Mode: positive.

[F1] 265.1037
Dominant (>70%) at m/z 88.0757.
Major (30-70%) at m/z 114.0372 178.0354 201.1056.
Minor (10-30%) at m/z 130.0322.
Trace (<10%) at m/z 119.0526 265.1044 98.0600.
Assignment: Likely formula C10H20N2O2S2 ([M+H]+, ion C10H21N2O2S2+). Estimated probability 0.99. Eluted at 4.0 min.
Chance of each structure for C10H20N2O2S2 [M+H]+: 0.19 N-(4-methylsulfinylbutyl)morpholine-4-carbothioamide, CS(=O)CCCCNC(=S)N1CCOCC1; 0.81 not listed
Assigned peaks: 88.0757: C4H10NO+; 114.0372: C5H8NS+; 130.0322: C5H8NOS+; 178.0354: C6H12NOS2+; 201.1056: C9H17N2OS+; 265.1044: precursor

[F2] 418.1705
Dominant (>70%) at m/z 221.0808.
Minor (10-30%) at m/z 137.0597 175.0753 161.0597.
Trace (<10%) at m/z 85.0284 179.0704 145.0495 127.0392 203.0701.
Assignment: Likely formula C18H24O10 ([M+NH4]+, ion C18H28NO10+). Estimated probability 0.99. Eluted at 4.0 min.
Assigned peaks: 85.0284: C4H5O2+; 137.0597: C8H9O2+; 145.0495: C6H9O4+; 161.0597: C10H9O2+; 175.0753: C11H11O2+; 179.0704: C10H11O3+; 221.0808: C12H13O4+

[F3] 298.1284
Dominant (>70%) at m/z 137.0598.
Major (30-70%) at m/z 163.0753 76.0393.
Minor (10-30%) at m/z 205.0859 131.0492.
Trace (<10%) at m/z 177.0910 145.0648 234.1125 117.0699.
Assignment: Likely formula C14H19NO6 ([M+H]+, ion C14H20NO6+). Likely class: Carboxylic acids and derivatives. Estimated probability 0.99. Eluted at 4.1 min.
Chance of each structure for C14H19NO6 [M+H]+: 0.20 COc1cc(CCC(O)CC(=O)NCC(=O)O)ccc1O (in silico); 0.80 not listed
Assigned peaks: 76.0393: C2H6NO2+; 131.0492: C9H7O+; 137.0598: C8H9O2+; 145.0648: C10H9O+; 163.0753: C10H11O2+; 177.0910: C11H13O2+; 205.0859: C12H13O3+

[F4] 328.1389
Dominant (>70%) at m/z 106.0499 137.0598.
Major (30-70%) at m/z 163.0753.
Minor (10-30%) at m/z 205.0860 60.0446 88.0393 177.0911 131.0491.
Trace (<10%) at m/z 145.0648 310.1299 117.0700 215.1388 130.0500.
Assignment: Likely formula C15H21NO7 ([M+H]+, ion C15H22NO7+). Estimated probability 0.99. Eluted at 3.9 min.
Chance of each structure for C15H21NO7 [M+H]+: 0.20 COc1cc(CCC(O)CC(=O)NC(CO)C(=O)O)ccc1O (in silico); 0.80 not listed
Assigned peaks: 60.0446: C2H6NO+; 88.0393: C3H6NO2+; 106.0499: C3H8NO3+; 131.0491: C9H7O+; 137.0598: C8H9O2+; 145.0648: C10H9O+; 163.0753: C10H11O2+; 177.0911: C11H13O2+; 205.0860: C12H13O3+

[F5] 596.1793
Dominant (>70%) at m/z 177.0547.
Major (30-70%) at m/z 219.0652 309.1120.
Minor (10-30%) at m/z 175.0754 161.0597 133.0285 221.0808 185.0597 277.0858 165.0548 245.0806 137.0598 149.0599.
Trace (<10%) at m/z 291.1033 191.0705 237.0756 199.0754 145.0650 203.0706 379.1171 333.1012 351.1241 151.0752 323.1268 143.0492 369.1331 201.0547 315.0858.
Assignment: No confident match or formula. Eluted at 3.9 min.

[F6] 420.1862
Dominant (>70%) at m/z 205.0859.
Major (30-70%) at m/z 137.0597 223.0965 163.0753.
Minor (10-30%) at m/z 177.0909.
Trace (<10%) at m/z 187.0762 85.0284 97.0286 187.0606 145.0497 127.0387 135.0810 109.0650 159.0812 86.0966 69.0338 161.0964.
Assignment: Likely formula C18H26O10 ([M+NH4]+, ion C18H30NO10+). Estimated probability 0.99. Eluted at 4.1 min.
Assigned peaks: 85.0284: C4H5O2+; 97.0286: C5H5O2+; 137.0597: C8H9O2+; 145.0497: C6H9O4+; 163.0753: C10H11O2+; 177.0909: C11H13O2+; 187.0606: C8H11O5+; 187.0762: C12H11O2+; 205.0859: C12H13O3+; 223.0965: C12H15O4+

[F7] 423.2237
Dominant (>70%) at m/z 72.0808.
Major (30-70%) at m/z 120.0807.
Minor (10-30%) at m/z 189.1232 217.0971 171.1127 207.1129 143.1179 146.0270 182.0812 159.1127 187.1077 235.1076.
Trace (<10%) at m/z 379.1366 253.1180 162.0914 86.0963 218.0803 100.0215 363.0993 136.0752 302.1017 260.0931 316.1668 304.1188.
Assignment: Likely formula C20H30N4O6 ([M+H]+, ion C20H31N4O6+). Estimated probability 0.93. Eluted at 4.0 min.
Assigned peaks: 72.0808: C4H10N+; 86.0963: C5H12N+; 120.0807: C8H10N+; 143.1179: C7H15N2O+; 159.1127: C7H15N2O2+; 162.0914: C10H12NO+; 171.1127: C8H15N2O2+; 182.0812: C9H12NO3+; 187.1077: C8H15N2O3+; 189.1232: C8H17N2O3+; 207.1129: C11H15N2O2+; 217.0971: C12H13N2O2+; 235.1076: C12H15N2O3+; 253.1180: C12H17N2O4+

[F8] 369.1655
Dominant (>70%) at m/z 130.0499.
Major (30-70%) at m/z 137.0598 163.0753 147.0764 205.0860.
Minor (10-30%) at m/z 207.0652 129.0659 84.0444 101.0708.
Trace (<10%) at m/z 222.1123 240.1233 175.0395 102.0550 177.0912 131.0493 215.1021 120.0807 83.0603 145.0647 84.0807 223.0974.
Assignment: Likely formula C17H24N2O7 ([M+H]+, ion C17H25N2O7+). Likely class: Carboxylic acids and derivatives. Estimated probability 1.00. Eluted at 3.8 min.
Chance of each structure for C17H24N2O7 [M+H]+: 0.20 COc1cc(CCC(O)CC(=O)NC(CCC(N)=O)C(=O)O)ccc1O (in silico); 0.80 not listed
Assigned peaks: 84.0444: C4H6NO+; 101.0708: C4H9N2O+; 102.0550: C4H8NO2+; 120.0807: C8H10N+; 129.0659: C5H9N2O2+; 130.0499: C5H8NO3+; 131.0493: C9H7O+; 137.0598: C8H9O2+; 147.0764: C5H11N2O3+; 163.0753: C10H11O2+; 175.0395: C10H7O3+; 177.0912: C11H13O2+; 205.0860: C12H13O3+; 207.0652: C11H11O4+; 215.1021: C9H15N2O4+; 222.1123: C12H16NO3+; 240.1233: C12H18NO4+

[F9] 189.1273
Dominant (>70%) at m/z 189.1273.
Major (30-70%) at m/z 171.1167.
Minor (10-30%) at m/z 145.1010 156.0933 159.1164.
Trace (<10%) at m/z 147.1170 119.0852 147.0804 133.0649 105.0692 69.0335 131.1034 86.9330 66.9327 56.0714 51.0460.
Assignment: Ion formula C13H17O+; adduct and structure open. Estimated probability 1.00. Eluted at 4.1 min.
Assigned peaks: 119.0852: C9H11+; 145.1010: C11H13+; 147.1170: C11H15+; 156.0933: C12H12+•; 159.1164: C12H15+; 171.1167: C13H15+; 189.1273: precursor

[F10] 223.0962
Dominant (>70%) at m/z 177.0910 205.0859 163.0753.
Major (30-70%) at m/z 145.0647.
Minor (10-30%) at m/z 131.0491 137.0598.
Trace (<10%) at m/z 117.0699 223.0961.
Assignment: Ion formula C12H15O4+; adduct and structure open. Estimated probability 1.00. Eluted at 4.0 min.
Assigned peaks: 117.0699: C9H9+; 131.0491: C9H7O+; 137.0598: C8H9O2+; 145.0647: C10H9O+; 163.0753: C10H11O2+; 177.0910: C11H13O2+; 205.0859: C12H13O3+; 223.0961: precursor

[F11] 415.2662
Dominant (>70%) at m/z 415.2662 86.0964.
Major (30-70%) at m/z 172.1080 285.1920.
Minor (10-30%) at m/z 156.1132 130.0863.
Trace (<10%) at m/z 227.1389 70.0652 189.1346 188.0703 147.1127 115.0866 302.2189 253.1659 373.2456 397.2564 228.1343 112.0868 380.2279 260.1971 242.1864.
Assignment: Likely formula C18H34N6O5 ([M+H]+, ion C18H35N6O5+). Estimated probability 0.97. Eluted at 4.0 min.
Assigned peaks: 70.0652: C4H8N+; 86.0964: C5H12N+; 130.0863: C6H12NO2+; 147.1127: C6H15N2O2+; 156.1132: C7H14N3O+; 172.1080: C7H14N3O2+; 188.0703: C11H10NO2+; 189.1346: C7H17N4O2+; 227.1389: C11H19N2O3+; 285.1920: C13H25N4O3+; 415.2662: precursor

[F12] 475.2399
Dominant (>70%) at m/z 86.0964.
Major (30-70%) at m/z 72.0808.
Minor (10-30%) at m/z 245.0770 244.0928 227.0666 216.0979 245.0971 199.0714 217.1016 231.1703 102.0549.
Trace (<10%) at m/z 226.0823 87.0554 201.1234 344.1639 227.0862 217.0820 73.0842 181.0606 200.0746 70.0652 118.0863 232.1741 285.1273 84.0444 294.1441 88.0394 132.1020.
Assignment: Likely formula C20H34N4O9 ([M+H]+, ion C20H35N4O9+). Likely class: Polypeptides. Estimated probability 0.99. Eluted at 3.9 min.
Assigned peaks: 70.0652: C4H8N+; 72.0808: C4H10N+; 86.0964: C5H12N+; 87.0554: C3H7N2O+; 102.0549: C4H8NO2+; 118.0863: C5H12NO2+; 181.0606: C8H9N2O3+; 199.0714: C8H11N2O4+; 201.1234: C9H17N2O3+; 216.0979: C8H14N3O4+; 217.0820: C8H13N2O5+; 217.1016: C17H13+; 226.0823: C9H12N3O4+; 227.0666: C9H11N2O5+; 227.0862: C18H11+; 231.1703: C11H23N2O3+; 244.0928: C9H14N3O5+; 245.0770: C9H13N2O6+

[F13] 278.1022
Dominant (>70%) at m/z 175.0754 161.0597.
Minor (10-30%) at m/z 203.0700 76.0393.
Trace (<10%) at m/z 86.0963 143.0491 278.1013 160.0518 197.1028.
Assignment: Ion formula C14H16NO5+; adduct and structure open. Likely class: Carboxylic acids and derivatives. Estimated probability 0.99. Eluted at 3.9 min.
Assigned peaks: 76.0393: C2H6NO2+; 143.0491: C10H7O+; 161.0597: C10H9O2+; 175.0754: C11H11O2+; 203.0700: C12H11O3+; 278.1013: precursor

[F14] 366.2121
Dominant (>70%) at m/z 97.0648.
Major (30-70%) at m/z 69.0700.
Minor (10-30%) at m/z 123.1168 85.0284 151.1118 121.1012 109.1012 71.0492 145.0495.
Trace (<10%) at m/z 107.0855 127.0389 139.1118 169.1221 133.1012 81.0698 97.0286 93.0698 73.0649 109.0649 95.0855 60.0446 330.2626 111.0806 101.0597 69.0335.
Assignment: Likely formula C16H28O8 ([M+NH4]+, ion C16H32NO8+). Estimated probability 0.98. Eluted at 3.8 min.
Assigned peaks: 69.0700: C5H9+; 71.0492: C4H7O+; 81.0698: C6H9+; 85.0284: C4H5O2+; 97.0286: C5H5O2+; 97.0648: C6H9O+; 107.0855: C8H11+; 109.1012: C8H13+; 121.1012: C9H13+; 123.1168: C9H15+; 127.0389: C6H7O3+; 133.1012: C10H13+; 139.1118: C9H15O+; 145.0495: C6H9O4+; 151.1118: C10H15O+; 169.1221: C10H17O2+

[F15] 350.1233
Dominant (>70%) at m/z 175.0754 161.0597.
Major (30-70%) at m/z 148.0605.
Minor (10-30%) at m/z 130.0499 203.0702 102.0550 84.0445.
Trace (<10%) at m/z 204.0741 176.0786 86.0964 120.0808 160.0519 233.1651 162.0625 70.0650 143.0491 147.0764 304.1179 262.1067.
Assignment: Likely formula C17H19NO7 ([M+H]+, ion C17H20NO7+). Estimated probability 0.86. Eluted at 3.9 min.
Assigned peaks: 84.0445: C4H6NO+; 86.0964: C5H12N+; 102.0550: C4H8NO2+; 120.0808: C8H10N+; 130.0499: C5H8NO3+; 148.0605: C5H10NO4+; 161.0597: C10H9O2+; 175.0754: C11H11O2+; 203.0702: C12H11O3+

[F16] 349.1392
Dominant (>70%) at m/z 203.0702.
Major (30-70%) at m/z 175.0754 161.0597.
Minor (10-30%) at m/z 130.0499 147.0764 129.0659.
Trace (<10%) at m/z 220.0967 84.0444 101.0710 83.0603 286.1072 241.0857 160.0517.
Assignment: Ion formula C17H21N2O6+; adduct and structure open. Estimated probability 0.99. Eluted at 3.9 min.
Assigned peaks: 84.0444: C4H6NO+; 101.0710: C4H9N2O+; 129.0659: C5H9N2O2+; 130.0499: C5H8NO3+; 147.0764: C5H11N2O3+; 161.0597: C10H9O2+; 175.0754: C11H11O2+; 203.0702: C12H11O3+; 220.0967: C12H14NO3+

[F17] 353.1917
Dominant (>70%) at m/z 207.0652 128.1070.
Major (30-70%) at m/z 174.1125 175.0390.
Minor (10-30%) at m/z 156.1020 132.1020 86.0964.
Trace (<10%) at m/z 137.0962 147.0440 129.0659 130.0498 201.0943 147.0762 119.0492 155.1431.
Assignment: Likely formula C14H25NO8 ([M+NH4]+, ion C14H29N2O8+). Estimated probability 0.91. Eluted at 3.8 min.
Assigned peaks: 86.0964: C5H12N+; 128.1070: C7H14NO+; 129.0659: C5H9N2O2+; 130.0498: C5H8NO3+; 132.1020: C6H14NO2+; 137.0962: C9H13O+; 147.0440: C9H7O2+; 156.1020: C8H14NO2+; 174.1125: C8H16NO3+; 175.0390: C10H7O3+; 207.0652: C11H11O4+

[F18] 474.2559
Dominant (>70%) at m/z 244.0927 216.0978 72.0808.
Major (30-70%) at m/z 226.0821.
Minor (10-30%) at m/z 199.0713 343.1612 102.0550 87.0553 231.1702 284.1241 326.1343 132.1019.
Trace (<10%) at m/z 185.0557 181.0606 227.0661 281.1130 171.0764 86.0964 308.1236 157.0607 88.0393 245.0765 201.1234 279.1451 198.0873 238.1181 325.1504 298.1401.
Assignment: Likely formula C20H35N5O8 ([M+H]+, ion C20H36N5O8+). Estimated probability 0.99. Eluted at 3.9 min.
Assigned peaks: 72.0808: C4H10N+; 86.0964: C5H12N+; 87.0553: C3H7N2O+; 88.0393: C3H6NO2+; 102.0550: C4H8NO2+; 132.1019: C6H14NO2+; 157.0607: C6H9N2O3+; 171.0764: C7H11N2O3+; 181.0606: C8H9N2O3+; 185.0557: C7H9N2O4+; 198.0873: C8H12N3O3+; 199.0713: C8H11N2O4+; 201.1234: C9H17N2O3+; 216.0978: C8H14N3O4+; 226.0821: C9H12N3O4+; 227.0661: C9H11N2O5+; 231.1702: C11H23N2O3+; 238.1181: C11H16N3O3+; 244.0927: C9H14N3O5+; 245.0765: C9H13N2O6+; 279.1451: C13H19N4O3+; 281.1130: C13H17N2O5+; 284.1241: C12H18N3O5+; 325.1504: C14H21N4O5+; 326.1343: C14H20N3O6+; 343.1612: C14H23N4O6+

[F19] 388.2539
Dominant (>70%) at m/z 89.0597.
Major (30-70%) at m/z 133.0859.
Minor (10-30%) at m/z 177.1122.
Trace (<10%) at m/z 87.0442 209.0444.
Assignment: [M+NH4]+ of C16H34O9: Octaethylene glycol, OCCOCCOCCOCCOCCOCCOCCOCCO. Likely class: Organooxygen compounds. Estimated probability 0.91. Eluted at 4.0 min.
Chance of each structure for C16H34O9 [M+NH4]+: 0.91 Octaethylene glycol, OCCOCCOCCOCCOCCOCCOCCOCCO; 0.09 not listed
Assigned peaks: 89.0597: C4H9O2+; 133.0859: C6H13O3+; 177.1122: C8H17O4+

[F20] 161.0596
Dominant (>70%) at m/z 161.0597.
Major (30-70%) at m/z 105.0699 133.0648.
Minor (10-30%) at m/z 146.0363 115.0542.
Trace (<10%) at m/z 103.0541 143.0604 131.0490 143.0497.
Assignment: Ion formula C10H9O2+; adduct and structure open. Estimated probability 1.00. Eluted at 3.8 min.
Assigned peaks: 103.0541: C8H7+; 105.0699: C8H9+; 115.0542: C9H7+; 131.0490: C9H7O+; 133.0648: C9H9O+; 146.0363: C9H6O2+•; 161.0597: precursor

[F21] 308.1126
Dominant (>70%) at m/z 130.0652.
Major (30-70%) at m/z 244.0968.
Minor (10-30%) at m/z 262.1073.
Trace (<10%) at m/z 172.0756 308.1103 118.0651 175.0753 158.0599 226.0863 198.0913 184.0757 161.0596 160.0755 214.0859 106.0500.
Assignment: Ion formula C15H18NO6+; adduct and structure open. Estimated probability 1.00. Eluted at 4.0 min.
Assigned peaks: 118.0651: C8H8N+; 130.0652: C9H8N+; 158.0599: C10H8NO+; 161.0596: C10H9O2+; 172.0756: C11H10NO+; 175.0753: C11H11O2+; 184.0757: C12H10NO+; 198.0913: C13H12NO+; 226.0863: C14H12NO2+; 244.0968: C14H14NO3+; 262.1073: C14H16NO4+; 308.1103: precursor

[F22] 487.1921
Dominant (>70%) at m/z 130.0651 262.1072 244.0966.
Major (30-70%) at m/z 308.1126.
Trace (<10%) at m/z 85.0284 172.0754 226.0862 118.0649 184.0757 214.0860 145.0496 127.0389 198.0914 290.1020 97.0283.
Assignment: Ion formula C21H31N2O11+; adduct and structure open. Estimated probability 1.00. Eluted at 4.1 min.
Assigned peaks: 85.0284: C4H5O2+; 118.0649: C8H8N+; 130.0651: C9H8N+; 172.0754: C11H10NO+; 226.0862: C14H12NO2+; 244.0966: C14H14NO3+; 262.1072: C14H16NO4+; 308.1126: C15H18NO6+

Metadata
Organism or sample type: Arabidopsis thaliana
Instrument: Q Exactive
Study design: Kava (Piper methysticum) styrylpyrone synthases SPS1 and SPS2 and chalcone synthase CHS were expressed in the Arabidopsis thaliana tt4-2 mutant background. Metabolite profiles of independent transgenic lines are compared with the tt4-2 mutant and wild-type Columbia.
Genotype: tt4-2 mutant expressing kava SPS1
Project: Expression of kava SPS1, SPS2, and CHS in Arabidopsis thaliana
Tags: kava, Piper methysticum
